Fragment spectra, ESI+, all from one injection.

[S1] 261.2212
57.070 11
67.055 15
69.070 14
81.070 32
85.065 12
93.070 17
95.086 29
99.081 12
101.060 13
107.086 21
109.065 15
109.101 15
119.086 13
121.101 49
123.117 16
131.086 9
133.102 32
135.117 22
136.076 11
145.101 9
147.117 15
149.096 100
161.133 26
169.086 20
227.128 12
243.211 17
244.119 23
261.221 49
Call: Composition C18H29O+; not identified further. Estimated probability 1.00. Observed at 4.6 min.
Assigned peaks: 57.070: C4H9+; 67.055: C5H7+ (C13H22O lost); 69.070: C5H9+ (C13H20O lost); 81.070: C6H9+ (C12H20O lost); 85.065: C5H9O+ (C13H20 lost); 93.070: C7H9+ (C11H20O lost); 95.086: C7H11+ (C11H18O lost); 99.081: C6H11O+ (C12H18 lost); 107.086: C8H11+ (C10H18O lost); 109.065: C7H9O+ (C11H20 lost); 109.101: C8H13+ (C10H16O lost); 119.086: C9H11+ (C9H18O lost); 121.101: C9H13+ (C9H16O lost); 123.117: C9H15+ (C9H14O lost); 131.086: C10H11+ (C8H18O lost); 133.102: C10H13+ (C8H16O lost); 135.117: C10H15+ (C8H14O lost); 145.101: C11H13+ (C7H16O lost); 147.117: C11H15+ (C7H14O lost); 149.096: C10H13O+ (C8H16 lost); 161.133: C12H17+ (C6H12O lost); 243.211: C18H27+ (H2O lost); 261.221: C18H29O+ (precursor)

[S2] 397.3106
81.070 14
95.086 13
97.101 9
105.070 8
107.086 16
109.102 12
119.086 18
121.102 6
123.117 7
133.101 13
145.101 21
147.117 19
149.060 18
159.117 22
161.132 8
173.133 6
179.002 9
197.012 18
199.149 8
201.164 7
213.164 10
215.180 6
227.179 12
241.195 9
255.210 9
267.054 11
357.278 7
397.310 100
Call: Composition C27H41O2+; not identified further. Class: Steroids and steroid derivatives. Estimated probability 1.00. Observed at 5.0 min.
Assigned peaks: 81.070: C6H9+; 95.086: C7H11+; 97.101: C7H13+; 105.070: C8H9+; 107.086: C8H11+; 109.102: C8H13+; 119.086: C9H11+; 121.102: C9H13+; 123.117: C9H15+; 133.101: C10H13+; 145.101: C11H13+; 147.117: C11H15+; 149.060: C9H9O2+; 159.117: C12H15+; 161.132: C12H17+; 173.133: C13H17+; 199.149: C15H19+ (C12H22O2 lost); 201.164: C15H21+ (C12H20O2 lost); 213.164: C16H21+ (C11H20O2 lost); 215.180: C16H23+ (C11H18O2 lost); 227.179: C17H23+ (C10H18O2 lost); 241.195: C18H25+ (C9H16O2 lost); 255.210: C19H27+ (C8H14O2 lost); 357.278: C24H37O2+ (C3H4 lost); 397.310: C27H41O2+ (precursor)

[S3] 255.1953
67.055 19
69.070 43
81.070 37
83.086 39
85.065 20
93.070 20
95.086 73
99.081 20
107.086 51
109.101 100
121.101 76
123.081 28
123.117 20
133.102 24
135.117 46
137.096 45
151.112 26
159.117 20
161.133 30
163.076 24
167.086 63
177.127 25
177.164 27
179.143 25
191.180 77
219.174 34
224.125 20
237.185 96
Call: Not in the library, but it fragments like 1-methyl-4-(6-methylhept-5-en-2-yl)-2,3-dioxabicyclo[2.2.2]oct-5-ene (CC(C)=CCCC(C)C12C=CC(C)(CC1)OO2) offset by +18.0106 = +H2O. (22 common, 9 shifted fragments) Ion formula C15H27O3+. The formula is firmer than the structure. Observed at 4.6 min.
Assigned peaks: 67.055: C5H7+ (C10H20O3 lost); 69.070: C5H9+ (C10H18O3 lost); 81.070: C6H9+ (C9H18O3 lost); 83.086: C6H11+ (C9H16O3 lost); 85.065: C5H9O+ (C10H18O2 lost); 93.070: C7H9+ (C8H18O3 lost); 95.086: C7H11+ (C8H16O3 lost); 99.081: C6H11O+ (C9H16O2 lost); 107.086: C8H11+ (C7H16O3 lost); 109.101: C8H13+ (C7H14O3 lost); 121.101: C9H13+ (C6H14O3 lost); 123.081: C8H11O+ (C7H16O2 lost); 123.117: C9H15+ (C6H12O3 lost); 133.102: C10H13+ (C5H14O3 lost); 135.117: C10H15+ (C5H12O3 lost); 137.096: C9H13O+ (C6H14O2 lost); 151.112: C10H15O+ (C5H12O2 lost); 159.117: C12H15+ (C3H12O3 lost); 161.133: C12H17+ (C3H10O3 lost); 177.127: C12H17O+ (C3H10O2 lost); 177.164: C13H21+ (C2H6O3 lost); 179.143: C12H19O+ (C3H8O2 lost); 191.180: C14H23+ (CH2O2 + H2O lost); 219.174: C15H23O+ (2 H2O lost); 237.185: C15H25O2+ (H2O lost)

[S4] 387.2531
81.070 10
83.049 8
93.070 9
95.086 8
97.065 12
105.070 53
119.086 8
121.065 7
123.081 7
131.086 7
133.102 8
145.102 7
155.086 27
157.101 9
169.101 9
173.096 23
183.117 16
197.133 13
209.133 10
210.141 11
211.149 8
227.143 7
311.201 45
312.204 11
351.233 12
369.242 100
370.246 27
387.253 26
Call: Composition C24H35O4+; not identified further. Class: Steroids and steroid derivatives. Estimated probability 1.00. Observed at 4.4 min.
Possible structures (probability): 12alpha-hydroxy-3-oxochola-4,6-dien-24-oate, CC(CCC(=O)O)C1CCC2C3C=CC4=CC(=O)CCC4(C)C3CC(O)C12C as [M+H]+ 0.30; 7alpha,12alpha-dihydroxy-3-oxochol-4-en-24-oate, CC(CCC(=O)O)C1CCC2C3C(O)CC4=CC(=O)CCC4(C)C3CC(O)C12C as [M+H-H2O]+ 0.05; not listed 0.65
Assigned peaks: 81.070: C6H9+; 83.049: C5H7O+; 93.070: C7H9+; 95.086: C7H11+; 97.065: C6H9O+; 105.070: C8H9+; 119.086: C9H11+; 121.065: C8H9O+; 123.081: C8H11O+; 131.086: C10H11+; 133.102: C10H13+; 145.102: C11H13+; 155.086: C12H11+; 157.101: C12H13+; 169.101: C13H13+; 173.096: C12H13O+; 183.117: C14H15+; 197.133: C15H17+ (C9H18O4 lost); 209.133: C16H17+ (C8H18O4 lost); 210.141: C16H18+•; 211.149: C16H19+ (C8H16O4 lost); 227.143: C16H19O+ (C8H16O3 lost); 311.201: C21H27O2+ (C3H8O2 lost); 351.233: C24H31O2+ (2 H2O lost); 369.242: C24H33O3+ (H2O lost); 387.253: C24H35O4+ (precursor)

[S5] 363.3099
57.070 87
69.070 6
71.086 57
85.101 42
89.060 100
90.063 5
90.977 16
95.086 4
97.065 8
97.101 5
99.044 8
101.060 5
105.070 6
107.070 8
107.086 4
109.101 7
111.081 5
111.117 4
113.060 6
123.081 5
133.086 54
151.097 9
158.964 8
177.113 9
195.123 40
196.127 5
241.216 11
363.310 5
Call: Level 3: C20H42O5 | [M+H]+ | 3,6,9,12-Tetraoxatetracosan-1-ol or isomer | CCCCCCCCCCCCOCCOCCOCCOCCO The spectrum does not place double bonds or branches. Observed at 5.8 min.
Assigned peaks: 57.070: C4H9+; 69.070: C5H9+; 71.086: C5H11+; 85.101: C6H13+; 97.101: C7H13+; 107.070: C4H11O3+; 111.117: C8H15+; 151.097: C6H15O4+; 195.123: C8H19O5+ (C12H24 lost); 363.310: C20H43O5+ (precursor)

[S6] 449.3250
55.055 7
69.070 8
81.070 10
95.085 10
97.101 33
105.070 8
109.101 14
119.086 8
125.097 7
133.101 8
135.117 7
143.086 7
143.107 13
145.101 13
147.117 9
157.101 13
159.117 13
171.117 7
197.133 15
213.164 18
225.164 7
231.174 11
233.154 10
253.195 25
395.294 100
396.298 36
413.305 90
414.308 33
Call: Composition C27H45O5+; not identified further. Class: Steroids and steroid derivatives. Estimated probability 1.00. Observed at 4.7 min.
Assigned peaks: 55.055: C4H7+; 69.070: C5H9+; 81.070: C6H9+; 95.085: C7H11+; 97.101: C7H13+; 105.070: C8H9+; 109.101: C8H13+; 119.086: C9H11+; 125.097: C8H13O+; 133.101: C10H13+; 135.117: C10H15+; 143.086: C11H11+; 143.107: C8H15O2+; 145.101: C11H13+; 147.117: C11H15+; 157.101: C12H13+; 159.117: C12H15+; 171.117: C13H15+; 197.133: C15H17+; 213.164: C16H21+; 225.164: C17H21+; 231.174: C16H23O+; 233.154: C15H21O2+; 395.294: C27H39O2+ (3 H2O lost); 413.305: C27H41O3+ (2 H2O lost)

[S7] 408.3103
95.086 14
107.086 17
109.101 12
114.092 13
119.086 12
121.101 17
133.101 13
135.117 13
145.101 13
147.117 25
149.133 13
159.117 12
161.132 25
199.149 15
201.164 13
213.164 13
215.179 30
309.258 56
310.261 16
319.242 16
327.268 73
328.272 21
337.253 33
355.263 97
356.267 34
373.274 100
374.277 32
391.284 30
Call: Composition C24H42NO4+; not identified further. Class: Steroids and steroid derivatives. Estimated probability 1.00. Observed at 4.5 min.
Assigned peaks: 95.086: C7H11+; 107.086: C8H11+; 109.101: C8H13+; 119.086: C9H11+; 121.101: C9H13+; 133.101: C10H13+; 135.117: C10H15+; 145.101: C11H13+; 147.117: C11H15+; 149.133: C11H17+; 159.117: C12H15+; 161.132: C12H17+; 199.149: C15H19+; 201.164: C15H21+; 213.164: C16H21+ (C8H21NO4 lost); 215.179: C16H23+ (C8H19NO4 lost); 309.258: C23H33+ (CH9NO4 lost); 319.242: C24H31+ (H11NO4 lost); 327.268: C23H35O+ (CH7NO3 lost); 337.253: C24H33O+ (H9NO3 lost); 355.263: C24H35O2+ (2 H2O + NH3 lost); 373.274: C24H37O3+ (H2O + NH3 lost); 391.284: C24H39O4+ (NH3 lost)

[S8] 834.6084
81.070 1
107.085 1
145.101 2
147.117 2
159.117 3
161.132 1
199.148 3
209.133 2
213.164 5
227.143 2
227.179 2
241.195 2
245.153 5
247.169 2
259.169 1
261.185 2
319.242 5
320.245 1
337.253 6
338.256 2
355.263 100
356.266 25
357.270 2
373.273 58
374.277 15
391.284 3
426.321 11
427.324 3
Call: Composition C48H84NO10+; not identified further. Estimated probability 0.95. Observed at 4.3 min.
Assigned peaks: 213.164: C16H21+; 245.153: C16H21O2+; 319.242: C24H31+; 337.253: C24H33O+; 355.263: C24H35O2+; 373.273: C24H37O3+; 426.321: C24H44NO5+

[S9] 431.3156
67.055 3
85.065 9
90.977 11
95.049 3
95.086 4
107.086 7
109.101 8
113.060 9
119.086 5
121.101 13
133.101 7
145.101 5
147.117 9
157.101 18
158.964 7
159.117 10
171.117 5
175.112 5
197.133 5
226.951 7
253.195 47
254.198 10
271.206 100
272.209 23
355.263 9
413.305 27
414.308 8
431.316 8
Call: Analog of diosgenin (CC1CCC2(OC1)OC1CC3C4CC=C5CC(O)CCC5(C)C4CCC3(C)C1C2C); mass difference +15.9949, +O. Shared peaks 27, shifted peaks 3. So [M+H]+ of C27H42O4. The link is tentative. Observed at 5.5 min.
Assigned peaks: 95.049: C6H7O+; 95.086: C7H11+; 107.086: C8H11+; 109.101: C8H13+; 119.086: C9H11+; 121.101: C9H13+; 133.101: C10H13+; 145.101: C11H13+; 147.117: C11H15+; 157.101: C12H13+; 159.117: C12H15+; 171.117: C13H15+; 175.112: C12H15O+; 197.133: C15H17+; 253.195: C19H25+ (C8H18O4 lost); 271.206: C19H27O+ (C8H16O3 lost); 431.316: C27H43O4+ (precursor)

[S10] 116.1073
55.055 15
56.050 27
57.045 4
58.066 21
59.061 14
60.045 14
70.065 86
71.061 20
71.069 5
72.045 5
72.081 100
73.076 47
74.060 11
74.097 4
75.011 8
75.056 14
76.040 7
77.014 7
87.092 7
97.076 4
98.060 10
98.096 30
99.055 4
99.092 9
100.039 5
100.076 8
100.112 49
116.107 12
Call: Composition C6H14NO+; not identified further. Estimated probability 1.00. Observed at 7.6 min.
Assigned peaks: 55.055: C4H7+ (C2H7NO lost); 56.050: C3H6N+ (C3H8O lost); 58.066: C3H8N+ (C3H6O lost); 60.045: C2H6NO+ (C4H8 lost); 70.065: C4H8N+ (C2H6O lost); 72.045: C3H6NO+ (C3H8 lost); 72.081: C4H10N+ (C2H4O lost); 74.060: C3H8NO+ (C3H6 lost); 98.096: C6H12N+ (H2O lost); 100.076: C5H10NO+ (CH4 lost); 116.107: C6H14NO+ (precursor)

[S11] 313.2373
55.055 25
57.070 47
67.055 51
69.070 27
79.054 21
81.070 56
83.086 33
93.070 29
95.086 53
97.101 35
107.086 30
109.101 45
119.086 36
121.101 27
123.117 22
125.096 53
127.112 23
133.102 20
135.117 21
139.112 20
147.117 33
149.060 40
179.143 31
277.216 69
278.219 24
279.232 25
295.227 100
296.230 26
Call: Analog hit: FA 18:2;O | [M+H-H2O]+ | delta +34.0055 | +H2O2. (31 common, 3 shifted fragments) Ion formula C18H33O4+. The link is tentative. Observed at 4.9 min.
Assigned peaks: 55.055: C4H7+; 57.070: C4H9+; 67.055: C5H7+; 69.070: C5H9+; 79.054: C6H7+; 81.070: C6H9+; 83.086: C6H11+; 93.070: C7H9+; 95.086: C7H11+; 97.101: C7H13+; 107.086: C8H11+; 109.101: C8H13+; 119.086: C9H11+ (C9H22O4 lost); 121.101: C9H13+ (C9H20O4 lost); 123.117: C9H15+ (C9H18O4 lost); 133.102: C10H13+ (C8H20O4 lost); 135.117: C10H15+ (C8H18O4 lost); 139.112: C9H15O+ (C9H18O3 lost); 147.117: C11H15+ (C7H18O4 lost); 277.216: C18H29O2+ (2 H2O lost); 295.227: C18H31O3+ (H2O lost)

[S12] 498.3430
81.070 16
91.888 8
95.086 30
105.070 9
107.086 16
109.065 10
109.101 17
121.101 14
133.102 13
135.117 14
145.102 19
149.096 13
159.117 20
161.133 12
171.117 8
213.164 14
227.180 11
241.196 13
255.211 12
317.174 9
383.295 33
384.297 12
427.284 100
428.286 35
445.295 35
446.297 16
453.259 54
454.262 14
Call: Likely formula C27H44O7 ([M+NH4]+, ion C27H48NO7+). Class: Steroids and steroid derivatives. Estimated probability 0.95. Observed at 4.3 min.
Possible structures for C27H44O7 [M+NH4]+ (probability): CC(CCCC(C(=O)O)C(=O)O)C1CCC2C3C(O)CC4CC(O)CCC4(C)C3CC(O)C12C (in silico) 0.13; not listed 0.87
Assigned peaks: 81.070: C6H9+; 95.086: C7H11+; 105.070: C8H9+; 107.086: C8H11+; 109.065: C7H9O+; 109.101: C8H13+; 121.101: C9H13+; 133.102: C10H13+; 135.117: C10H15+; 145.102: C11H13+; 149.096: C10H13O+; 159.117: C12H15+; 161.133: C12H17+; 171.117: C13H15+; 213.164: C16H21+; 227.180: C17H23+; 241.196: C18H25+; 255.211: C19H27+; 383.295: C26H39O2+ (CH9NO5 lost); 427.284: C27H39O4+ (H9NO3 lost); 445.295: C27H41O5+ (2 H2O + NH3 lost)

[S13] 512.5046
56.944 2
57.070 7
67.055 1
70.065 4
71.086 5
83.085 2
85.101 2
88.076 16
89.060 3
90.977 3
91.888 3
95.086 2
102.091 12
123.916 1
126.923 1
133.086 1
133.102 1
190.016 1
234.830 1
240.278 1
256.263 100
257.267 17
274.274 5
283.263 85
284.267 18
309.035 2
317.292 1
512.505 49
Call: Composition C32H66NO3+; not identified further. Estimated probability 0.99. Observed at 7.0 min.
Assigned peaks: 57.070: C4H9+; 71.086: C5H11+; 88.076: C4H10NO+; 102.091: C5H12NO+; 256.263: C16H34NO+; 274.274: C16H36NO2+; 283.263: C18H35O2+; 512.505: C32H66NO3+ (precursor)

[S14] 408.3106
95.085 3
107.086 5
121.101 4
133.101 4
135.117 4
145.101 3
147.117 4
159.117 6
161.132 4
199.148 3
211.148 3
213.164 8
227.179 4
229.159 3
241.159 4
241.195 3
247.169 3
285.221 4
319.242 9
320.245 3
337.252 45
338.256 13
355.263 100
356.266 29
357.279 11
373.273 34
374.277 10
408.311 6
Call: Composition C24H42NO4+; not identified further. Class: Steroids and steroid derivatives. Estimated probability 1.00. Observed at 5.0 min.
Assigned peaks: 107.086: C8H11+; 121.101: C9H13+; 135.117: C10H15+; 159.117: C12H15+; 213.164: C16H21+ (C8H21NO4 lost); 319.242: C24H31+ (H11NO4 lost); 337.252: C24H33O+ (H9NO3 lost); 355.263: C24H35O2+ (2 H2O + NH3 lost); 373.273: C24H37O3+ (H2O + NH3 lost); 408.311: C24H42NO4+ (precursor)

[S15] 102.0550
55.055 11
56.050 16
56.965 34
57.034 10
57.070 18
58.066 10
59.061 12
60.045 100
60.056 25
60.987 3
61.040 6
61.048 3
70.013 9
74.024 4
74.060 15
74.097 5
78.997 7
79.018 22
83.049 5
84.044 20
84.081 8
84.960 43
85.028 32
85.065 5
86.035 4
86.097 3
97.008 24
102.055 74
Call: Composition C4H8NO2+; not identified further. Estimated probability 0.99. Observed at 9.0 min.
Assigned peaks: 56.050: C3H6N+ (CH2O2 lost); 57.034: C3H5O+ (CH3NO lost); 58.066: C3H8N+ (CO2 lost); 60.045: C2H6NO+ (C2H2O lost); 74.060: C3H8NO+ (CO lost); 84.044: C4H6NO+ (H2O lost); 85.028: C4H5O2+ (NH3 lost); 102.055: C4H8NO2+ (precursor)

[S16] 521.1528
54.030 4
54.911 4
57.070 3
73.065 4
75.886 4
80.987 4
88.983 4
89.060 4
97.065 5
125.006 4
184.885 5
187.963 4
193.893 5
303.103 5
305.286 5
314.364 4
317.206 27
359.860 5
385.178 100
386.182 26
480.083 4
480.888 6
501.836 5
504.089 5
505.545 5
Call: No confident match or formula. Observed at 6.3 min.

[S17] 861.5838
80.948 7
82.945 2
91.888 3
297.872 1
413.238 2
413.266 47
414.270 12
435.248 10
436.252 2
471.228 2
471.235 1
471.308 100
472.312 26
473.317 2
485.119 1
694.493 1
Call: Unassigned. Observed at 4.7 min.

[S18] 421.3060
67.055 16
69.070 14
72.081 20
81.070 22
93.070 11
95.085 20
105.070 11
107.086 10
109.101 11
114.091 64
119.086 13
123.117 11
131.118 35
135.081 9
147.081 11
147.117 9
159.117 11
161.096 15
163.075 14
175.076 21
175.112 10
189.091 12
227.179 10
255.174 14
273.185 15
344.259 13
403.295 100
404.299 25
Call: Likely formula C24H40N2O4 ([M+H]+, ion C24H41N2O4+). Estimated probability 0.80. Observed at 4.5 min.
Assigned peaks: 67.055: C5H7+; 69.070: C5H9+; 72.081: C4H10N+; 81.070: C6H9+; 93.070: C7H9+; 95.085: C7H11+; 105.070: C8H9+; 107.086: C8H11+; 109.101: C8H13+; 114.091: C6H12NO+; 119.086: C9H11+; 123.117: C9H15+; 131.118: C6H15N2O+; 135.081: C9H11O+; 147.081: C10H11O+; 147.117: C11H15+; 159.117: C12H15+; 161.096: C11H13O+; 163.075: C10H11O2+; 175.076: C11H11O2+; 175.112: C12H15O+; 189.091: C12H13O2+; 227.179: C17H23+ (C7H18N2O4 lost); 273.185: C18H25O2+ (C6H16N2O2 lost); 344.259: C22H34NO2+ (C2H7NO2 lost); 403.295: C24H39N2O3+ (H2O lost)

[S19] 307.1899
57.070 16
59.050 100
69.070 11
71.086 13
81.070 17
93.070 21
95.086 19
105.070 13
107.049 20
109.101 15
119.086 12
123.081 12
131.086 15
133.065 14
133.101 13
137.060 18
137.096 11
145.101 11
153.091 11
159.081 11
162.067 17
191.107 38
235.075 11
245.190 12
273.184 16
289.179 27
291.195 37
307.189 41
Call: Composition C18H27O4+; not identified further. Estimated probability 0.95. Observed at 4.5 min.
Assigned peaks: 57.070: C4H9+; 59.050: C3H7O+; 69.070: C5H9+; 71.086: C5H11+; 81.070: C6H9+; 93.070: C7H9+; 95.086: C7H11+; 105.070: C8H9+; 107.049: C7H7O+; 109.101: C8H13+ (C10H14O4 lost); 119.086: C9H11+ (C9H16O4 lost); 123.081: C8H11O+ (C10H16O3 lost); 131.086: C10H11+ (C8H16O4 lost); 133.065: C9H9O+ (C9H18O3 lost); 133.101: C10H13+ (C8H14O4 lost); 137.060: C8H9O2+ (C10H18O2 lost); 137.096: C9H13O+ (C9H14O3 lost); 145.101: C11H13+ (C7H14O4 lost); 153.091: C9H13O2+ (C9H14O2 lost); 159.081: C11H11O+ (C7H16O3 lost); 162.067: C10H10O2+•; 191.107: C12H15O2+ (C6H12O2 lost); 245.190: C17H25O+ (CH2O3 lost); 289.179: C18H25O3+ (H2O lost); 307.189: C18H27O4+ (precursor)

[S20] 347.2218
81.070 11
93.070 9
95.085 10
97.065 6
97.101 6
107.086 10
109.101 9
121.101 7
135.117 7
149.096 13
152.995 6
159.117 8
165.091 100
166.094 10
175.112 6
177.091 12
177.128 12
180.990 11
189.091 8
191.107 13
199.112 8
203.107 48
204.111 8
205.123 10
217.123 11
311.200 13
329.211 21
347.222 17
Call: Composition C21H31O4+; not identified further. Estimated probability 1.00. Observed at 4.8 min.
Assigned peaks: 81.070: C6H9+; 93.070: C7H9+; 95.085: C7H11+; 97.065: C6H9O+; 97.101: C7H13+; 107.086: C8H11+; 109.101: C8H13+; 121.101: C9H13+; 135.117: C10H15+; 149.096: C10H13O+ (C11H18O3 lost); 159.117: C12H15+ (C9H16O4 lost); 165.091: C10H13O2+ (C11H18O2 lost); 175.112: C12H15O+ (C9H16O3 lost); 177.091: C11H13O2+ (C10H18O2 lost); 177.128: C12H17O+ (C9H14O3 lost); 189.091: C12H13O2+ (C9H18O2 lost); 191.107: C12H15O2+ (C9H16O2 lost); 199.112: C14H15O+ (C7H16O3 lost); 203.107: C13H15O2+ (C8H16O2 lost); 205.123: C13H17O2+ (C8H14O2 lost); 217.123: C14H17O2+ (C7H14O2 lost); 329.211: C21H29O3+ (H2O lost); 347.222: C21H31O4+ (precursor)

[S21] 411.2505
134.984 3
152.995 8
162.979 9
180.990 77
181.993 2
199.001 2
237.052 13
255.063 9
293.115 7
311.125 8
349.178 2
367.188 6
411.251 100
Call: Likely formula C24H36O4 ([M+Na]+, ion C24H36NaO4+). Class: Steroids and steroid derivatives. This ion alone may not settle the call. Estimated probability 0.91. Observed at 4.8 min.
Assigned peaks: 255.063: C13H12NaO4+ (C11H24 lost); 311.125: C17H20NaO4+ (C7H16 lost); 367.188: C21H28NaO4+ (C3H8 lost); 411.251: C24H36NaO4+ (precursor)

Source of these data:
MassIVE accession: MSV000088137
